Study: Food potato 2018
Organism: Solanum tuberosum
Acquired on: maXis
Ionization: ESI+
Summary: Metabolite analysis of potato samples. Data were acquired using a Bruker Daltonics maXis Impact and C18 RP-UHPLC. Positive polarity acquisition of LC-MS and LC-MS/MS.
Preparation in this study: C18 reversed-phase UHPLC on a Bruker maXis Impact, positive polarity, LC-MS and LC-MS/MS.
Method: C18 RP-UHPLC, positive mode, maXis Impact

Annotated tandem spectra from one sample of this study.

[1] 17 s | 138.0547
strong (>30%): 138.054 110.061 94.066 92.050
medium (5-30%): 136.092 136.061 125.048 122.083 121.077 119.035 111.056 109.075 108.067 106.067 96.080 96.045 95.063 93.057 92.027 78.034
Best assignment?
Composition C7H8NO2+; not identified further.
Fragment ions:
  78.034 = C5H4N+
  92.050 = C6H6N+
  93.057 = C6H7N+•
  94.066 = C6H8N+
  96.045 = C5H6NO+
  110.061 = C6H8NO+
  138.054 = C7H8NO2+ precursor

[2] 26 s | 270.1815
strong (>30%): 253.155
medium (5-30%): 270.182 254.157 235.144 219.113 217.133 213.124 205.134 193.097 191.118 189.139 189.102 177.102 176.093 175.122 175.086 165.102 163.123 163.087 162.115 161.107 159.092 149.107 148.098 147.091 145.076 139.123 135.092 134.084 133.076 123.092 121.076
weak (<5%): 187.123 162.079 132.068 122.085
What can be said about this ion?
Tentative composition C13H24N3O3+.
Fragment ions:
  121.076 = C7H9N2+
  123.092 = C7H11N2+
  133.076 = C8H9N2+
  135.092 = C8H11N2+
  139.123 = C8H15N2+
  145.076 = C9H9N2+
  147.091 = C9H11N2+
  149.107 = C9H13N2+
  159.092 = C10H11N2+
  161.107 = C10H13N2+
  162.115 = C10H14N2+•
  163.123 = C10H15N2+
  165.102 = C9H13N2O+
  175.086 = C10H11N2O+
  175.122 = C11H15N2+
  177.102 = C10H13N2O+
  187.123 = C12H15N2+
  189.102 = C11H13N2O+
  189.139 = C12H17N2+
  191.118 = C11H15N2O+
  193.097 = C10H13N2O2+
  205.134 = C12H17N2O+
  213.124 = C10H17N2O3+
  217.133 = C13H17N2O+
  235.144 = C13H19N2O2+
  253.155 = C13H21N2O3+
  270.182 = C13H24N3O3+ precursor

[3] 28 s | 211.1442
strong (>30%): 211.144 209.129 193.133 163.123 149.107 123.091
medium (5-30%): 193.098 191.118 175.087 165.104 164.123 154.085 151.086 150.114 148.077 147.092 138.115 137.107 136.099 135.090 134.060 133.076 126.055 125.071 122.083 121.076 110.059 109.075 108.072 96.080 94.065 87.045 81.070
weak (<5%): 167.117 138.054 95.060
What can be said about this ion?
Composition C11H19N2O2+; not identified further.
Fragment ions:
  81.070 = C6H9+
  87.045 = C4H7O2+
  94.065 = C6H8N+
  95.060 = C5H7N2+
  96.080 = C6H10N+
  110.059 = C6H8NO+
  121.076 = C7H9N2+
  123.091 = C7H11N2+
  125.071 = C6H9N2O+
  126.055 = C6H8NO2+
  133.076 = C8H9N2+
  134.060 = C8H8NO+
  137.107 = C8H13N2+
  138.054 = C7H8NO2+
  147.092 = C9H11N2+
  148.077 = C9H10NO+
  149.107 = C9H13N2+
  151.086 = C8H11N2O+
  154.085 = C8H12NO2+
  163.123 = C10H15N2+
  167.117 = C9H15N2O+
  193.133 = C11H17N2O+
  211.144 = C11H19N2O2+ precursor

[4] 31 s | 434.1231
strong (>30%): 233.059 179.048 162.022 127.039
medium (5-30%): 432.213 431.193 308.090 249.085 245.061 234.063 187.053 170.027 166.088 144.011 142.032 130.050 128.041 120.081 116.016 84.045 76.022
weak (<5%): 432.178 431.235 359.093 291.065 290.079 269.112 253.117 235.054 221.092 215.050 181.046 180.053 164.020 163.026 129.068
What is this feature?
C16H24N3O9S+; most likely C16H23N3O9S as [M+H]+. No structure assigned. Class: Carboxylic acids and derivatives.
Fragment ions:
  76.022 = C2H6NS+
  84.045 = C4H6NO+
  116.016 = C4H6NOS+
  120.081 = C8H10N+
  127.039 = C6H7O3+
  130.050 = C5H8NO3+
  142.032 = C6H8NOS+
  144.011 = C5H6NO2S+
  162.022 = C5H8NO3S+
  170.027 = C7H8NO2S+
  245.061 = C5H13N2O9+
  291.065 = C10H15N2O6S+
  308.090 = C10H18N3O6S+

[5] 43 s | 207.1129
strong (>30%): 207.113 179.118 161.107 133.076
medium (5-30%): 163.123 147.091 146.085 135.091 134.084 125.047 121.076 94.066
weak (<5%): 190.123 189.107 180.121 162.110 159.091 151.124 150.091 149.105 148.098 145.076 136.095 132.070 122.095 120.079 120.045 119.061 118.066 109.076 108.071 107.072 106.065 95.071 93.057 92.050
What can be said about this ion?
C11H15N2O2+; most likely C11H14N2O2 as [M+H]+. No structure assigned.
Fragment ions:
  92.050 = C6H6N+
  94.066 = C6H8N+
  106.065 = C7H8N+
  107.072 = C7H9N+•
  109.076 = C6H9N2+
  118.066 = C8H8N+
  119.061 = C7H7N2+
  120.045 = C7H6NO+
  121.076 = C7H9N2+
  125.047 = C6H7NO2+•
  133.076 = C8H9N2+
  134.084 = C8H10N2+•
  135.091 = C8H11N2+
  145.076 = C9H9N2+
  146.085 = C9H10N2+•
  147.091 = C9H11N2+
  150.091 = C9H12NO+
  151.124 = C9H15N2+
  159.091 = C10H11N2+
  161.107 = C10H13N2+
  163.123 = C10H15N2+
  179.118 = C10H15N2O+
  207.113 = C11H15N2O2+ precursor

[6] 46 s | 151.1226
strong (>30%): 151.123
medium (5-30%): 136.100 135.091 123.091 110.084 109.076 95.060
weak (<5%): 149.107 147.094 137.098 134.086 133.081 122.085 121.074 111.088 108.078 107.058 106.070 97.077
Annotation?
Composition C9H15N2+; not identified further.
Fragment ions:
  95.060 = C5H7N2+
  97.077 = C5H9N2+
  109.076 = C6H9N2+
  123.091 = C7H11N2+
  135.091 = C8H11N2+
  136.100 = C8H12N2+•
  151.123 = C9H15N2+ precursor

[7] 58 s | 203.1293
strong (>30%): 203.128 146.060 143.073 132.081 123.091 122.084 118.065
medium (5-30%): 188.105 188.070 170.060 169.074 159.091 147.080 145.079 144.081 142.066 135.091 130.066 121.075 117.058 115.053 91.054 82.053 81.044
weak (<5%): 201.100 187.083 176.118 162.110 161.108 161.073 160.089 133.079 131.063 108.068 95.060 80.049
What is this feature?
C11H15N4+; most likely C11H14N4 as [M+H]+. No structure assigned.
Fragment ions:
  80.049 = C5H6N+
  81.044 = C4H5N2+
  91.054 = C7H7+
  95.060 = C5H7N2+
  115.053 = C9H7+
  117.058 = C8H7N+•
  118.065 = C8H8N+
  121.075 = C7H9N2+
  122.084 = C7H10N2+•
  123.091 = C7H11N2+
  130.066 = C9H8N+
  132.081 = C9H10N+
  142.066 = C10H8N+
  143.073 = C10H9N+•
  144.081 = C10H10N+
  159.091 = C10H11N2+
  161.108 = C10H13N2+
  176.118 = C10H14N3+
  203.128 = C11H15N4+ precursor

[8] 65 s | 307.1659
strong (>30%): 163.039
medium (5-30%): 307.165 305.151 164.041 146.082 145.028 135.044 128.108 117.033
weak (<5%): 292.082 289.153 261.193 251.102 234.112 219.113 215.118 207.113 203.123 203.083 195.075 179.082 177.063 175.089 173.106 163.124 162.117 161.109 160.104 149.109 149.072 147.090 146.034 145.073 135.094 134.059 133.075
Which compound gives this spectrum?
C16H23N2O4+; most likely C16H22N2O4 as [M+H]+. No structure assigned.
Fragment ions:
  117.033 = C8H5O+
  128.108 = C7H14NO+
  135.044 = C8H7O2+
  145.028 = C9H5O2+
  146.082 = C6H12NO3+
  163.039 = C9H7O3+
  251.102 = C12H15N2O4+
  307.165 = C16H23N2O4+ precursor
Ranked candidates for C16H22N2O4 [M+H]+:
  CCC(=O)NCCCCNC(=O)C=Cc1ccc(O)c(O)c1 (in silico) 16%
  CC(=O)NCCCCCNC(=O)C=Cc1ccc(O)c(O)c1 (in silico) 5%
  none of these 79%

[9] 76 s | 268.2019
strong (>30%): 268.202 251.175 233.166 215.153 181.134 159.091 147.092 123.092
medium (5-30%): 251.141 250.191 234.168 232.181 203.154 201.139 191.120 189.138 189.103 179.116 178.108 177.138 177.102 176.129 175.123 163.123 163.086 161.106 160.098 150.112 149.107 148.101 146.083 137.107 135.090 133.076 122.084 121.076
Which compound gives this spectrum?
C14H26N3O2+; most likely C14H25N3O2 as [M+H]+. No structure assigned.
Fragment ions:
  121.076 = C7H9N2+
  122.084 = C7H10N2+•
  123.092 = C7H11N2+
  133.076 = C8H9N2+
  137.107 = C8H13N2+
  147.092 = C9H11N2+
  149.107 = C9H13N2+
  163.123 = C10H15N2+
  175.123 = C11H15N2+
  177.138 = C11H17N2+
  181.134 = C10H17N2O+
  201.139 = C13H17N2+
  203.154 = C13H19N2+
  232.181 = C14H22N3+
  233.166 = C14H21N2O+
  250.191 = C14H24N3O+
  251.175 = C14H23N2O2+
  268.202 = C14H26N3O2+ precursor

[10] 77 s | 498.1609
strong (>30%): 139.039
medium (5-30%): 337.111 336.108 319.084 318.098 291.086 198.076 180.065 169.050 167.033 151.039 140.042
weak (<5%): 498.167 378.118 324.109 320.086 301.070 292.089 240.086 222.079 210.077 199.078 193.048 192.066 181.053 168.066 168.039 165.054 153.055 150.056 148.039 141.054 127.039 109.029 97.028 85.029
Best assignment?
C22H28NO12+; most likely C22H27NO12 as [M+H]+. No structure assigned.
Fragment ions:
  139.039 = C7H7O3+
  150.056 = C8H8NO2+
  151.039 = C8H7O3+
  165.054 = C9H9O3+
  167.033 = C8H7O4+
  168.066 = C8H10NO3+
  169.050 = C8H9O4+
  180.065 = C9H10NO3+
  198.076 = C9H12NO4+
  291.086 = C15H15O6+
  301.070 = C16H13O6+
  318.098 = C16H16NO6+
  319.084 = C19H13NO4+•
  336.108 = C16H18NO7+

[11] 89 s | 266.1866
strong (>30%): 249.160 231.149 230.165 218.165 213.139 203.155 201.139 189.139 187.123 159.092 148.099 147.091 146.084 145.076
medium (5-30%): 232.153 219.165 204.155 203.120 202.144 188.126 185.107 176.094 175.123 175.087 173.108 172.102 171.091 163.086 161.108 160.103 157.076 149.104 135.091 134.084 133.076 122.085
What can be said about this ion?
Tentative composition C14H24N3O2+.
Fragment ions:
  122.085 = C7H10N2+•
  133.076 = C8H9N2+
  134.084 = C8H10N2+•
  135.091 = C8H11N2+
  145.076 = C9H9N2+
  146.084 = C9H10N2+•
  147.091 = C9H11N2+
  148.099 = C9H12N2+•
  161.108 = C10H13N2+
  163.086 = C9H11N2O+
  171.091 = C11H11N2+
  173.108 = C11H13N2+
  175.123 = C11H15N2+
  176.094 = C10H12N2O+•
  185.107 = C12H13N2+
  187.123 = C12H15N2+
  189.139 = C12H17N2+
  201.139 = C13H17N2+
  203.155 = C13H19N2+
  213.139 = C14H17N2+
  218.165 = C13H20N3+
  230.165 = C14H20N3+
  231.149 = C14H19N2O+
  249.160 = C14H21N2O2+

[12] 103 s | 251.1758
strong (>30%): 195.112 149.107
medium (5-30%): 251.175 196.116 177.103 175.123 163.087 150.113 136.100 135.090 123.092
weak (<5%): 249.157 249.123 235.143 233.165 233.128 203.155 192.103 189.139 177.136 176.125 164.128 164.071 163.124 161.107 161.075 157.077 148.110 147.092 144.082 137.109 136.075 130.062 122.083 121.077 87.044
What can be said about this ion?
C14H23N2O2+; most likely C14H22N2O2 as [M+H]+. No structure assigned.
Fragment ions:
  123.092 = C7H11N2+
  149.107 = C9H13N2+
  163.087 = C9H11N2O+
  163.124 = C10H15N2+
  175.123 = C11H15N2+
  177.103 = C10H13N2O+
  195.112 = C10H15N2O2+
  235.143 = C13H19N2O2+
  251.175 = C14H23N2O2+ precursor
Ranked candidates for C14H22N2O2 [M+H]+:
  4-[6-(dimethylamino)-3-pyridinyl]-2,2-dimethyloxan-4-ol, CN(C)c1ccc(C2(O)CCOC(C)(C)C2)cn1 13%
  none of these 87%

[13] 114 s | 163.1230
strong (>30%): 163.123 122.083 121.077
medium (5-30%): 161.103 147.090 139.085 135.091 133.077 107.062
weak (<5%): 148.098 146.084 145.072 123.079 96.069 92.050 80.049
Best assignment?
Composition C10H15N2+; not identified further. May be an in-source fragment.
Fragment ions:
  80.049 = C5H6N+
  92.050 = C6H6N+
  121.077 = C7H9N2+
  122.083 = C7H10N2+•
  133.077 = C8H9N2+
  135.091 = C8H11N2+
  163.123 = C10H15N2+ precursor

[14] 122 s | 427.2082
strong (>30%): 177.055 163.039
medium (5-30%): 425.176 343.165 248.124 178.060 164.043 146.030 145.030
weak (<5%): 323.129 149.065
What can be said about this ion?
C20H31N2O8+; most likely C20H30N2O8 as [M+H]+. No structure assigned.
Fragment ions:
  163.039 = C9H7O3+
  177.055 = C10H9O3+
  343.165 = C19H23N2O4+
Ranked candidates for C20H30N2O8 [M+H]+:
  COc1cc(C=CC(=O)NCCCCNCC(=O)C(O)C(O)C(O)CO)ccc1O (in silico) 21%
  none of these 79%

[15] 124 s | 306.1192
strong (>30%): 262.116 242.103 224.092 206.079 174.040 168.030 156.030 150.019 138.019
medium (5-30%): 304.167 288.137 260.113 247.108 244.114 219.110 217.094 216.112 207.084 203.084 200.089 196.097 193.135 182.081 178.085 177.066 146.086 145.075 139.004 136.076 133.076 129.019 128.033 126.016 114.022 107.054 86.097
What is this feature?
C12H20NO8+; most likely C12H19NO8 as [M+H]+. No structure assigned.
Fragment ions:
  86.097 = C5H12N+
  136.076 = C8H10NO+
  138.019 = C6H4NO3+
  150.019 = C7H4NO3+
  156.030 = C6H6NO4+
  168.030 = C7H6NO4+
  174.040 = C6H8NO5+
  178.085 = C10H12NO2+
  182.081 = C9H12NO3+
  196.097 = C10H14NO3+
  224.092 = C11H14NO4+
  242.103 = C11H16NO5+
  260.113 = C11H18NO6+
Ranked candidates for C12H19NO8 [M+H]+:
  CC(C)CC(NC(=O)C(O)(CC(=O)O)CC(=O)O)C(=O)O (in silico) 6%
  CCC(C)C(NC(=O)C(O)(CC(=O)O)CC(=O)O)C(=O)O (in silico) 4%
  none of these 90%

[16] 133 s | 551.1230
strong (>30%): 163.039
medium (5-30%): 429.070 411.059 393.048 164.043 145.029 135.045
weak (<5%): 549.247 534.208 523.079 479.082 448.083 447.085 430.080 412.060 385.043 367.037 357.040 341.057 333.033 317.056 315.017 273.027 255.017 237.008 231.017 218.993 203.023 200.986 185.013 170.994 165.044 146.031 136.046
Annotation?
Not annotated.

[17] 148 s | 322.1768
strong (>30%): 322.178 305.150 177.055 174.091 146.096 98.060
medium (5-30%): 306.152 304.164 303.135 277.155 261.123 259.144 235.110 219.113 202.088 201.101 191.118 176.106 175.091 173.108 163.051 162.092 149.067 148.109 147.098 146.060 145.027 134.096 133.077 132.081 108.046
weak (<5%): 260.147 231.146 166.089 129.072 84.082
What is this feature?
C16H24N3O4+; most likely C16H23N3O4 as [M+H]+. No structure assigned.
Fragment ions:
  84.082 = C5H10N+
  98.060 = C5H8NO+
  132.081 = C9H10N+
  133.077 = C8H9N2+
  134.096 = C9H12N+
  146.060 = C9H8NO+
  146.096 = C10H12N+
  163.051 = C8H7N2O2+
  173.108 = C11H13N2+
  174.091 = C11H12NO+
  176.106 = C11H14NO+
  177.055 = C10H9O3+
  191.118 = C11H15N2O+
  219.113 = C12H15N2O2+
  259.144 = C15H19N2O2+
  261.123 = C14H17N2O3+
  277.155 = C15H21N2O3+
  305.150 = C16H21N2O4+
  322.178 = C16H24N3O4+ precursor

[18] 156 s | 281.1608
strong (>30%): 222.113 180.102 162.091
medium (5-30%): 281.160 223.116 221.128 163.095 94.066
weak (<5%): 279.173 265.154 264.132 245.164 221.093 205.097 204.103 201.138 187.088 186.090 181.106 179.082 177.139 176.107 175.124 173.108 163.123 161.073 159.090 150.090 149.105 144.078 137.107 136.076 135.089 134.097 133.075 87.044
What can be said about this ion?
Formula C13H20N4O3 ([M+H]+), rings plus double bonds: 6. No structure assigned.
Fragment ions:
  94.066 = C6H8N+
  136.076 = C8H10NO+
  162.091 = C10H12NO+
  180.102 = C10H14NO2+
  221.128 = C12H17N2O2+
  222.113 = C12H16NO3+
  281.160 = C13H21N4O3+ precursor
